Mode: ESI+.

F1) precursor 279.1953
69.070	399	C5H9+
81.070	440	C6H9+ (C11H18O3 lost)
95.086	710	C7H11+ (C10H16O3 lost)
109.101	999	C8H13+ (C9H14O3 lost)
111.117	424	C8H15+ (C9H12O3 lost)
123.081	514	C8H11O+ (C9H16O2 lost)
123.117	369
137.096	390	C9H13O+ (C8H14O2 lost)
165.091	369	C10H13O2+ (C7H14O lost)
261.185	463	C17H25O2+ (H2O lost)
Assignment: Ion C17H27O3+, likely [M+H]+ of C17H26O3; structure open. Estimated probability 0.85. Eluted at 4.9 min.

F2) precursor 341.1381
74.097	822
107.086	191	C8H11+
137.060	999	C8H9O2+
159.117	217
173.132	174
175.075	182	C11H11O2+ (C9H10O3 lost)
187.075	244	C12H11O2+ (C8H10O3 lost)
270.088	243
271.096	355	C16H15O4+ (C4H6O lost)
291.101	382	C19H15O3+ (CH6O2 lost)
Assignment: The ion is C20H21O5+. Estimated probability 1.00. Eluted at 4.9 min.
Possible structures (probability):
- pinoresinol, COc1cc(C2OCC3C(c4ccc(O)c(OC)c4)OCC23)ccc1O as [M+H-H2O]+ 23%
- COc1cc(C2OCC3C(c4ccc5c(c4)CO5)OCC23)ccc1O as [M+H]+ 3%
- none of these 74%

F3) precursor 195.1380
93.070	547	C7H9+ (C5H10O2 lost)
95.086	630	C7H11+ (C5H8O2 lost)
107.086	230	C8H11+ (C4H8O2 lost)
119.086	415	C9H11+ (C3H8O2 lost)
135.117	239
137.096	999	C9H13O+ (C3H6O lost)
155.085	170
159.116	220
177.128	160	C12H17O+ (H2O lost)
195.138	192	C12H19O2+ precursor
Assignment: The ion is C12H19O2+. Estimated probability 1.00. Eluted at 5.0 min.

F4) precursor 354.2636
74.097	999
107.086	156	C8H11+
121.101	135
147.080	135
187.112	113	C13H15O+ (C7H21NO3 lost)
188.107	212	C12H14NO+ (C8H22O3 lost)
301.216	215	C20H29O2+ (2 H2O + NH3 lost)
314.212	161
315.193	149
338.211	121
Assignment: The ion is C20H36NO4+. Estimated probability 0.99. Eluted at 5.0 min.

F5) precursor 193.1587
93.070	426	C7H9+ (C6H12O lost)
95.086	465	C7H11+ (C6H10O lost)
107.086	161	C8H11+ (C5H10O lost)
109.101	182	C8H13+ (C5H8O lost)
119.086	492	C9H11+ (C4H10O lost)
133.101	193
135.117	285
137.096	999	C9H13O+ (C4H8 lost)
159.117	251
193.159	755	C13H21O+ precursor
Assignment: The ion is C13H21O+. Estimated probability 1.00. Eluted at 5.0 min.

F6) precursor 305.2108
59.050	272
85.065	315
107.086	232	C8H11+ (C11H18O3 lost)
147.081	272
161.096	276	C11H13O+ (C8H16O2 lost)
187.112	195
269.190	287	C19H25O+ (2 H2O lost)
287.200	753	C19H27O2+ (H2O lost)
288.204	193
305.211	999	C19H29O3+ precursor
Assignment: Level 3: related to the [M+H-H2O]+ ion of a known compound, CC(CCC(=O)O)C1CCC2C3CC(=O)C4CC(O)CCC4(C)C3CCC12C, with -C5H8 (-68.0626 Da). That gives C19H29O3+. The link is tentative. Eluted at 5.0 min.

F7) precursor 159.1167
55.935	148
105.070	182	C8H9+ (C4H6 lost)
117.070	97	C9H9+ (C3H6 lost)
119.086	76	C9H11+ (C3H4 lost)
128.951	101
131.086	270
137.987	96
138.986	84
144.093	137	C11H12+•
159.117	999
Assignment: The ion is C12H15+. Estimated probability 0.94. Eluted at 5.0 min.

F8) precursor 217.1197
105.070	309	C8H9+ (C4H9NaO2 lost)
119.086	313	C9H11+ (C3H7NaO2 lost)
131.086	370
143.085	282	C11H11+ (CH7NaO2 lost)
145.102	284
159.116	526
171.117	318
173.132	305
194.943	345
217.121	999	C12H18NaO2+ precursor
Assignment: The ion is C12H18NaO2+. Another ion of the same compound would help confirm this. Estimated probability 0.97. Eluted at 5.0 min.

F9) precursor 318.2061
81.070	249	C6H9+
95.086	354	C7H11+
133.065	999	C9H9O+ (C10H19NO2 lost)
147.080	857
159.080	356	C11H11O+ (C8H17NO2 lost)
161.096	266	C11H13O+ (C8H15NO2 lost)
171.080	220	C12H11O+ (C7H17NO2 lost)
185.096	243	C13H13O+ (C6H15NO2 lost)
241.158	386	C17H21O+ (C2H7NO2 lost)
259.169	366	C17H23O2+ (C2H5NO lost)
Assignment: The ion is C19H28NO3+. Estimated probability 1.00. Eluted at 5.1 min.

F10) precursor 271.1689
81.070	120	C6H9+ (C12H14O2 lost)
95.086	132	C7H11+ (C11H12O2 lost)
133.065	333	C9H9O+ (C9H14O lost)
147.080	164
155.085	152	C12H11+ (C6H12O2 lost)
159.080	108	C11H11O+ (C7H12O lost)
171.080	350	C12H11O+ (C6H12O lost)
171.116	104
227.143	999	C16H19O+ (C2H4O lost)
228.146	169
Assignment: The ion is C18H23O2+. Estimated probability 0.99. Eluted at 5.1 min.

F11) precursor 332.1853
60.045	175
107.086	108	C8H11+
133.065	182	C9H9O+ (C10H17NO3 lost)
147.080	117
171.080	277	C12H11O+ (C7H15NO3 lost)
227.143	999	C16H19O+ (C3H7NO3 lost)
228.146	205
269.189	150
273.148	286	C17H21O3+ (C2H5NO lost)
315.195	273
Assignment: The ion is C19H26NO4+. Estimated probability 0.99. Eluted at 5.1 min.

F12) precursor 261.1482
81.070	261	C6H9+ (C10H12O3 lost)
95.086	350	C7H11+ (C9H10O3 lost)
105.070	248	C8H9+ (C8H12O3 lost)
107.086	318	C8H11+ (C8H10O3 lost)
109.101	255	C8H13+ (C8H8O3 lost)
119.086	254	C9H11+ (C7H10O3 lost)
197.132	362	C15H17+ (CH2O2 + H2O lost)
215.143	441	C15H19O+ (CH2O2 lost)
217.159	276
261.149	999	C16H21O3+ precursor
Assignment: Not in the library, but it fragments like 7-ethenyl-1,4a,7-trimethyl-6-oxo-2,3,4,8,8a,9,10,10a-octahydrophenanthrene-1-carboxylic acid (C=CC1(C)CC2CCC3C(C)(C(=O)O)CCCC3(C)C2=CC1=O) offset by -56.0626 = -C4H8. Likely C16H20O3, observed as [M+H]+. The link is tentative. Eluted at 5.2 min.

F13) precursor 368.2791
57.071	118	C4H9+
74.097	999
95.086	68	C7H11+
107.086	68	C8H11+
109.102	62	C8H13+
143.086	126	C11H11+
183.117	167	C14H15+ (C7H23NO4 lost)
265.194	66
287.199	69
299.201	57
Assignment: The ion is C21H38NO4+. Estimated probability 1.00. Eluted at 5.3 min.

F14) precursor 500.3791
57.034	73	C3H5O+
57.071	37
59.050	999	C3H7O+
60.053	34
74.097	394
93.070	43	C7H9+
107.086	34
117.091	221	C6H13O2+
121.102	32
175.133	48	C9H19O3+
Assignment: The ion is C24H54NO9+. Likely class: Organooxygen compounds. Estimated probability 0.97. Eluted at 5.4 min.

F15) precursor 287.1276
81.070	135	C6H9+
95.086	186	C7H11+ (C10H8O4 lost)
107.086	145	C8H11+ (C9H8O4 lost)
109.101	140	C8H13+ (C9H6O4 lost)
133.101	137
147.080	140
187.075	143	C12H11O2+ (C5H8O2 lost)
213.127	190	C15H17O+ (C2H2O3 lost)
241.122	999	C16H17O2+ (CH2O2 lost)
242.125	206
Assignment: Ion C17H19O4+, likely [M+H]+ of C17H18O4; structure open. Estimated probability 0.81. Eluted at 5.4 min.

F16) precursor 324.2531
74.097	999	C4H12N+
81.070	333	C6H9+
93.070	335	C7H9+
107.086	508	C8H11+
121.101	866
137.060	438	C8H9O2+ (C11H25NO lost)
167.107	457	C10H15O2+ (C9H19NO lost)
225.127	588
267.174	871
289.215	499
Assignment: The ion is C19H34NO3+. Estimated probability 0.90. Eluted at 5.5 min.

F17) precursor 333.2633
67.055	599	C5H7+
81.070	967	C6H9+
93.070	343	C7H9+
95.086	999	C7H11+
109.101	638	C8H13+
121.101	381
269.190	366
279.232	347	C18H31O2+ (3 H2O lost)
287.200	385
315.195	454
Assignment: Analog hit: FA 18:1;O2 | [M+H]+ | delta +18.0106 | +H2O. That gives C18H37O5+. The scaffold is a hypothesis. Eluted at 5.5 min.

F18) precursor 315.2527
67.055	507	C5H7+
81.070	885	C6H9+
93.070	482	C7H9+
95.086	999	C7H11+
109.101	657	C8H13+
121.101	447
145.101	606
189.055	577
269.189	721
299.200	981
Assignment: The ion is C18H35O4+. Estimated probability 0.96. Eluted at 5.5 min.

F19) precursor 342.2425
95.086	222	C7H11+
157.101	999
169.101	161	C13H13+ (C9H19NO2 lost)
171.117	820
183.117	305	C14H15+ (C8H17NO2 lost)
185.133	168	C14H17+ (C8H15NO2 lost)
195.117	292	C15H15+ (C7H17NO2 lost)
209.132	271	C16H17+ (C6H15NO2 lost)
265.195	314	C20H25+ (C2H7NO2 lost)
283.205	304	C20H27O+ (C2H5NO lost)
Assignment: The ion is C22H32NO2+. Likely class: Prenol lipids. Estimated probability 0.99. Eluted at 5.5 min.

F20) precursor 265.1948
81.070	339	C6H9+ (C14H16 lost)
95.086	819	C7H11+ (C13H14 lost)
157.101	962
169.101	488	C13H13+ (C7H12 lost)
181.101	641	C14H13+ (C6H12 lost)
183.117	420	C14H15+ (C6H10 lost)
195.117	999	C15H15+ (C5H10 lost)
209.133	843	C16H17+ (C4H8 lost)
223.148	402	C17H19+ (C3H6 lost)
265.195	945	C20H25+ precursor
Assignment: The ion is C20H25+. Estimated probability 1.00. Eluted at 5.5 min.
Possible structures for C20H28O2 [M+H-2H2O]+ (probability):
- C=C(C)c1ccc2c(c1)C(O)CC1C(C)(CO)CCCC21C 13%
- none of these 87%

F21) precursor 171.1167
57.034	280
72.045	376
89.071	427
128.062	118	C10H8+•
129.070	297	C10H9+ (C3H6 lost)
131.085	244
143.085	937	C11H11+ (C2H4 lost)
146.081	157
156.093	228	C12H12+•
171.117	999
Assignment: The ion is C13H15+. Estimated probability 0.98. Eluted at 5.5 min.

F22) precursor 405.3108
57.071	102	C4H9+
74.097	999	C4H12N+
95.086	93	C7H11+
107.086	71	C8H11+
157.101	159
171.117	139
265.195	111
283.205	230
301.215	119
342.243	150	C22H32NO2+ (C2H9NO lost)
Assignment: The ion is C24H41N2O3+. Another ion of the same compound would help confirm this. Estimated probability 0.94. Eluted at 5.6 min.

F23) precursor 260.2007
60.045	273	C2H6NO+
105.070	641	C8H9+ (C9H17NO lost)
119.086	999	C9H11+ (C8H15NO lost)
145.101	625
159.117	399
197.132	590	C15H17+ (C2H9NO lost)
201.164	615	C15H21+ (C2H5NO lost)
214.216	663
215.143	501	C15H19O+ (C2H7N lost)
260.201	269	C17H26NO+ precursor
Assignment: The ion is C17H26NO+. Estimated probability 0.93. Eluted at 5.6 min.

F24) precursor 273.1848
81.070	385	C6H9+ (C12H16O2 lost)
95.086	695	C7H11+ (C11H14O2 lost)
105.070	999	C8H9+ (C10H16O2 lost)
109.101	358	C8H13+ (C10H12O2 lost)
119.086	324	C9H11+ (C9H14O2 lost)
131.086	265
145.101	715
171.117	351
227.179	294	C17H23+ (CH2O2 lost)
273.184	424	C18H25O2+ precursor
Assignment: The ion is C18H25O2+. Estimated probability 0.99. Eluted at 5.7 min.

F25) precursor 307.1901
81.070	432	C6H9+
95.086	455	C7H11+
107.086	497	C8H11+
109.101	441	C8H13+ (C10H14O4 lost)
119.086	379	C9H11+ (C9H16O4 lost)
133.101	355
159.117	326
175.112	394	C12H15O+ (C6H12O3 lost)
229.158	999	C16H21O+ (C2H6O3 lost)
247.169	851	C16H23O2+ (C2H4O2 lost)
Assignment: The ion is C18H27O4+. Estimated probability 0.99. Eluted at 5.7 min.

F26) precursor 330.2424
81.070	381	C6H9+
107.086	450	C8H11+
133.101	568
147.081	370
149.096	599
211.148	801	C16H19+ (C5H13NO2 lost)
253.195	437	C19H25+ (C2H7NO2 lost)
269.190	999	C19H25O+ (C2H7NO lost)
315.195	624
330.243	780	C21H32NO2+ precursor
Assignment: The ion is C21H32NO2+. Estimated probability 0.96. Eluted at 5.8 min.

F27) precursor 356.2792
58.066	999	C3H8N+
59.069	43
74.097	34
81.070	123	C6H9+
84.081	63	C5H10N+
95.086	30
123.117	194
140.143	76	C9H18N+
299.200	41
356.279	251	C20H38NO4+ precursor
Assignment: Ion C20H38NO4+, likely [M+H]+ of C20H37NO4; structure open. Likely class: Fatty Acyls. Estimated probability 0.98. Eluted at 5.8 min.
Possible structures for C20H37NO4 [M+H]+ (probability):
- COC(=O)CCCCCCCCC(=O)OC1CC(C)(C)NC(C)(C)C1 (in silico) 11%
- CCC(C)(CC(C)(C)C(=O)OC)C(=O)OC1CC(C)(C)NC(C)(C)C1 3%
- none of these 86%

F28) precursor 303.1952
81.070	458	C6H9+
93.070	381	C7H9+
95.086	562	C7H11+
107.086	581	C8H11+ (C11H16O3 lost)
109.101	670	C8H13+ (C11H14O3 lost)
119.086	387	C9H11+ (C10H16O3 lost)
121.101	448
133.101	402
149.096	530
303.195	999	C19H27O3+ precursor
Assignment: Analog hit: 3,8,12,16-tetramethyl-7,18-dioxatricyclo[13.3.0.06,8]octadeca-2,11,15-trien-17-one | CC1=CCCC2(C)OC2CCC(C)=CC2OC(=O)C(C)=C2CC1 | [M+H]+ | delta -14.0157 | -CH2. Formula C19H26O3, [M+H]+. Treat the relationship as a lead only. Eluted at 5.8 min.

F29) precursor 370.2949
72.081	999	C4H10N+
74.097	375	C4H12N+
81.070	135	C6H9+
95.086	56	C7H11+
107.086	50	C8H11+
121.101	62
123.117	210
315.195	59
355.189	66
370.294	337	C21H40NO4+ precursor
Assignment: Tentative composition C21H40NO4+. Another ion of the same compound would help confirm this. Estimated probability 0.78. Eluted at 5.8 min.

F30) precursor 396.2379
57.071	100	C4H9+
74.097	999
81.070	56	C6H9+
95.086	68	C7H11+
107.086	51	C8H11+
109.102	110	C8H13+
185.096	67	C13H13O+
243.174	102	C17H23O+ (C4H11NO5 lost)
261.185	255	C17H25O2+ (C4H9NO4 lost)
262.188	61
Assignment: The ion is C21H34NO6+. Estimated probability 0.91. Eluted at 5.8 min.

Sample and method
Source given for the study: environmental samples
Acquired on: Q Exactive HF
Preparation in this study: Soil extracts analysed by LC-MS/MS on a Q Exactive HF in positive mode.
Material: forest soil
Setting: forest
Method: positive mode LC-MS/MS, Q Exactive HF
Data set: Tuebingen Forest Soil Meta-Metabolome
